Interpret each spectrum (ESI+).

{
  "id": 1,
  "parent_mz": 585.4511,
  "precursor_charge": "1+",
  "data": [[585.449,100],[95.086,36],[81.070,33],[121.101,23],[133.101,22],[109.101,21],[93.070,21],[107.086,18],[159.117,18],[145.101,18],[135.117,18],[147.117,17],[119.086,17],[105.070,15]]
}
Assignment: Composition C37H61O5+; not identified further. (p = 0.96). Elutes at 7.8 min.
Peaks:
m/z 81.070 C6H9+
m/z 93.070 C7H9+
m/z 95.086 C7H11+
m/z 105.070 C8H9+
m/z 107.086 C8H11+
m/z 109.101 C8H13+
m/z 119.086 C9H11+
m/z 133.101 C10H13+
m/z 135.117 C10H15+
m/z 145.101 C11H13+
m/z 147.117 C11H15+
m/z 159.117 C12H15+
m/z 585.449 C37H61O5+ (precursor)

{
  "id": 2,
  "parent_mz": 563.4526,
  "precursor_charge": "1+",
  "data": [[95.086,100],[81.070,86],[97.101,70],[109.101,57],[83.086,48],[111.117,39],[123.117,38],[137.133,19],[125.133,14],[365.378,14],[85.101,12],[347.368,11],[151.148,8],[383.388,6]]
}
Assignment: C31H63O8+; most likely C31H62O8 as [M+H]+. No structure assigned. (p = 0.96). Elutes at 7.9 min.
Ranked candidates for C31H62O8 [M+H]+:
CC(O)CCCCCCCCCCCCCCCCCCCCC(O)CCOC1OC(CO)C(O)C(O)C1O (in silico): 0.12
other: 0.88
Peaks:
m/z 81.070 C6H9+
m/z 83.086 C6H11+
m/z 85.101 C6H13+
m/z 95.086 C7H11+
m/z 97.101 C7H13+
m/z 109.101 C8H13+
m/z 111.117 C8H15+
m/z 125.133 C9H17+
m/z 137.133 C10H17+
m/z 151.148 C11H19+
m/z 365.378 C25H49O+
m/z 383.388 C25H51O2+

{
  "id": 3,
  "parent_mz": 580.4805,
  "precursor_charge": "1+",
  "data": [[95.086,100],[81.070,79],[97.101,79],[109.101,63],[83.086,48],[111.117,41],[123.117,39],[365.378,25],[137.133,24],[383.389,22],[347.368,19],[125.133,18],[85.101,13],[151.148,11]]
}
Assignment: C31H66NO8+; most likely C31H62O8 as [M+NH4]+. No structure assigned. (p = 0.95). Elutes at 7.9 min.
Ranked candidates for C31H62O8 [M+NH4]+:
CC(O)CCCCCCCCCCCCCCCCCCCCC(O)CCOC1OC(CO)C(O)C(O)C1O (in silico): 0.12
other: 0.88
Peaks:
m/z 81.070 C6H9+
m/z 83.086 C6H11+
m/z 85.101 C6H13+
m/z 95.086 C7H11+
m/z 97.101 C7H13+
m/z 109.101 C8H13+
m/z 111.117 C8H15+
m/z 125.133 C9H17+
m/z 137.133 C10H17+
m/z 151.148 C11H19+
m/z 383.389 C25H51O2+

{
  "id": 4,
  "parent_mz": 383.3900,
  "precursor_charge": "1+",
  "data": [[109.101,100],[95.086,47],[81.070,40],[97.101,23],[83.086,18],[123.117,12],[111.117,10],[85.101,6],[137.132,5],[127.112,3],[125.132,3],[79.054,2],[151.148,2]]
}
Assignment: C25H51O2+; most likely C25H50O2 as [M+H]+. No structure assigned. (p = 0.96). Elutes at 7.9 min.
Peaks:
m/z 81.070 C6H9+
m/z 83.086 C6H11+
m/z 85.101 C6H13+
m/z 95.086 C7H11+
m/z 97.101 C7H13+
m/z 109.101 C8H13+
m/z 111.117 C8H15+
m/z 137.132 C10H17+

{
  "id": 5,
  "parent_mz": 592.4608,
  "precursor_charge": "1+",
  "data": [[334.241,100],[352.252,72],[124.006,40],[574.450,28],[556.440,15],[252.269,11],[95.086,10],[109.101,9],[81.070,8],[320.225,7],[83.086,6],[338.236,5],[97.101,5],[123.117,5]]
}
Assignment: C32H66NO6S+; most likely C32H65NO6S as [M+H]+. No structure assigned. Class: Fatty Acyls. (p = 0.95). Elutes at 8.0 min.
Ranked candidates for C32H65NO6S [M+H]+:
CC(C)CCCCCCCCCCCC(O)C(CS(=O)(=O)O)NC(=O)C(O)CCCCCCCCCCC(C)C: 0.23
CCCCCCCCCCCCCCC(O)C(CS(=O)(=O)O)NC(=O)C(O)CCCCCCCCCCCCC: 0.03
other: 0.74
Peaks:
m/z 81.070 C6H9+
m/z 83.086 C6H11+
m/z 95.086 C7H11+
m/z 97.101 C7H13+
m/z 109.101 C8H13+
m/z 124.006 C2H6NO3S+
m/z 252.269 C17H34N+
m/z 320.225 C16H34NO3S+
m/z 334.241 C17H36NO3S+
m/z 338.236 C16H36NO4S+
m/z 352.252 C17H38NO4S+
m/z 556.440 C32H62NO4S+
m/z 574.450 C32H64NO5S+

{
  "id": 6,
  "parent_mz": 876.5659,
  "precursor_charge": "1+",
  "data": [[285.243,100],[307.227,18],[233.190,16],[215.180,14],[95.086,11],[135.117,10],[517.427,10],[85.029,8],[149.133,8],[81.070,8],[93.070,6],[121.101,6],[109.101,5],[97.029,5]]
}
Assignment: [M+NH4]+ of DGDG 14:0_16:3, C45H78O15 (rule-based lipid annotation). Elutes at 8.1 min.
Peaks:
m/z 81.070 C6H9+
m/z 85.029 C4H5O2+
m/z 93.070 C7H9+
m/z 95.086 C7H11+
m/z 97.029 C5H5O2+
m/z 109.101 C8H13+
m/z 135.117 C10H15+
m/z 149.133 C11H17+
m/z 215.180 C16H23+
m/z 233.190 C16H25O+
m/z 285.243 C17H33O3+
m/z 307.227 C19H31O3+
m/z 517.427 C33H57O4+

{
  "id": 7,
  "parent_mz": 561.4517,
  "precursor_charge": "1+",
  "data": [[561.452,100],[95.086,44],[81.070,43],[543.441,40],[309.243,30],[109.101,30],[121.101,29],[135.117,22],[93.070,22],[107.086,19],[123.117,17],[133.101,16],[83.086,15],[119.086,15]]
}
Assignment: Composition C35H61O5+; not identified further. Class: Glycerolipids. (p = 0.99). Elutes at 8.1 min.
Peaks:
m/z 81.070 C6H9+
m/z 83.086 C6H11+
m/z 93.070 C7H9+
m/z 95.086 C7H11+
m/z 107.086 C8H11+
m/z 109.101 C8H13+
m/z 119.086 C9H11+
m/z 133.101 C10H13+
m/z 135.117 C10H15+
m/z 309.243 C19H33O3+
m/z 543.441 C35H59O4+
m/z 561.452 C35H61O5+ (precursor)

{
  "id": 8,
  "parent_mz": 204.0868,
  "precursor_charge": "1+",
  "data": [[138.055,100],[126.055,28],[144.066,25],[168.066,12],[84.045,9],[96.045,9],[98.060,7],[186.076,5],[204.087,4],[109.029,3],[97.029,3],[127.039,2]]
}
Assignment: Neutral formula C8H15NO6 ([M+H-H2O]+); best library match N-acetylglucosamine, SMILES CC(O)=NC1C(O)OC(CO)C(O)C1O. Ambiguous: N-Acetyl-D-Mannosamine (CC(=O)NC(C=O)C(O)C(O)C(O)CO) fits too. Compound class: Organic oxygen compounds > Organooxygen compounds. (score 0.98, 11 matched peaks). Elutes at 8.2 min.
Peaks:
m/z 84.045 C4H6NO+
m/z 96.045 C5H6NO+
m/z 97.029 C5H5O2+
m/z 98.060 C5H8NO+
m/z 109.029 C6H5O2+
m/z 126.055 C6H8NO2+
m/z 127.039 C6H7O3+
m/z 138.055 C7H8NO2+
m/z 144.066 C6H10NO3+
m/z 168.066 C8H10NO3+
m/z 186.076 C8H12NO4+
m/z 204.087 C8H14NO5+ (precursor)

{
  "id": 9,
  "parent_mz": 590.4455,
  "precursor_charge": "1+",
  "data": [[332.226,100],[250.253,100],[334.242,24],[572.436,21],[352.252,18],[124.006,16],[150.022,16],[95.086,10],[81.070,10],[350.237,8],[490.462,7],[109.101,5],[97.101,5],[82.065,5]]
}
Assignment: C32H64NO6S+; most likely C32H63NO6S as [M+H]+. No structure assigned. Class: Fatty Acyls. (p = 0.92). Elutes at 8.2 min.
Ranked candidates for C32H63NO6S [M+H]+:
CC(C)CCCCCCCCCCCC(O)C(CS(=O)(=O)O)NC(=O)C(=O)CCCCCCCCCCC(C)C: 0.19
CCCCCC=CCCCCCCC(O)C(=O)NC(CS(=O)(=O)O)C(O)CCCCCCCCCCCCCC: 0.09
other: 0.72
Peaks:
m/z 81.070 C6H9+
m/z 82.065 C5H8N+
m/z 95.086 C7H11+
m/z 97.101 C7H13+
m/z 109.101 C8H13+
m/z 124.006 C2H6NO3S+
m/z 150.022 C4H8NO3S+
m/z 250.253 C17H32N+
m/z 332.226 C17H34NO3S+
m/z 334.242 C17H36NO3S+
m/z 350.237 C17H36NO4S+
m/z 352.252 C17H38NO4S+
m/z 490.462 C32H60NO2+
m/z 572.436 C32H62NO5S+

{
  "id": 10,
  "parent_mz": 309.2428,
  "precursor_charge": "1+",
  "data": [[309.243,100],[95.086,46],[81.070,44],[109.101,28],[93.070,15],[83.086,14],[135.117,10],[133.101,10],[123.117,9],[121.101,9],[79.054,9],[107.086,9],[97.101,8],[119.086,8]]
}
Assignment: Composition C19H33O3+; not identified further. (p = 1.00). Elutes at 8.3 min.
Peaks:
m/z 79.054 C6H7+
m/z 81.070 C6H9+
m/z 83.086 C6H11+
m/z 93.070 C7H9+
m/z 95.086 C7H11+
m/z 97.101 C7H13+
m/z 107.086 C8H11+
m/z 109.101 C8H13+
m/z 119.086 C9H11+
m/z 133.101 C10H13+
m/z 135.117 C10H15+
m/z 309.243 C19H33O3+ (precursor)

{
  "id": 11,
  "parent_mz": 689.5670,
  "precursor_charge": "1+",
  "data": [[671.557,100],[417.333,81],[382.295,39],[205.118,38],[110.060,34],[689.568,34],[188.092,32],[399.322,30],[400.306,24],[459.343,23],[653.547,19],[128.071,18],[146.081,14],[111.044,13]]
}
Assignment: C38H77N2O8+; most likely C38H76N2O8 as [M+H]+. No structure assigned. (p = 0.85). Elutes at 8.3 min.
Peaks:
m/z 110.060 C6H8NO+
m/z 111.044 C6H7O2+
m/z 128.071 C6H10NO2+
m/z 146.081 C6H12NO3+
m/z 188.092 C8H14NO4+
m/z 205.118 C8H17N2O4+
m/z 399.322 C22H43N2O4+
m/z 400.306 C22H42NO5+
m/z 417.333 C22H45N2O5+
m/z 459.343 C24H47N2O6+
m/z 653.547 C38H73N2O6+
m/z 671.557 C38H75N2O7+
m/z 689.568 C38H77N2O8+ (precursor)

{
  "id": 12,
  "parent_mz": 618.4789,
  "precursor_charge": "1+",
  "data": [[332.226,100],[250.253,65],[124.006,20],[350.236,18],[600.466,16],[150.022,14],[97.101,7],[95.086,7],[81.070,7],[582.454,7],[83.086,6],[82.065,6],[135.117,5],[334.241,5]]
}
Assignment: C34H68NO6S+; most likely C34H67NO6S as [M+H]+. No structure assigned. Class: Fatty Acyls. (p = 0.93). Elutes at 8.4 min.
Ranked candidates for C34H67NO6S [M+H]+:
Flavocristamide A, CC(C)CCCCCCCCCC=CC(O)C(CS(=O)(=O)O)NC(=O)CC(O)CCCCCCCCCCCC(C)C: 0.44
CCCCCCCCCCCCC=CC(O)C(CS(=O)(=O)O)NC(=O)C(O)CCCCCCCCCCCCCCC: 0.03
other: 0.53
Peaks:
m/z 81.070 C6H9+
m/z 82.065 C5H8N+
m/z 83.086 C6H11+
m/z 95.086 C7H11+
m/z 97.101 C7H13+
m/z 124.006 C2H6NO3S+
m/z 135.117 C10H15+
m/z 150.022 C4H8NO3S+
m/z 250.253 C17H32N+
m/z 332.226 C17H34NO3S+
m/z 334.241 C17H36NO3S+
m/z 350.236 C17H36NO4S+
m/z 582.454 C34H64NO4S+
m/z 600.466 C34H66NO5S+

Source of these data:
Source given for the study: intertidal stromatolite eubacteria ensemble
Instrument: Q Exactive
Preparation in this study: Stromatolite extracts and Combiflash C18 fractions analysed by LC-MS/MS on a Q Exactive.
Setting: intertidal pool
Title: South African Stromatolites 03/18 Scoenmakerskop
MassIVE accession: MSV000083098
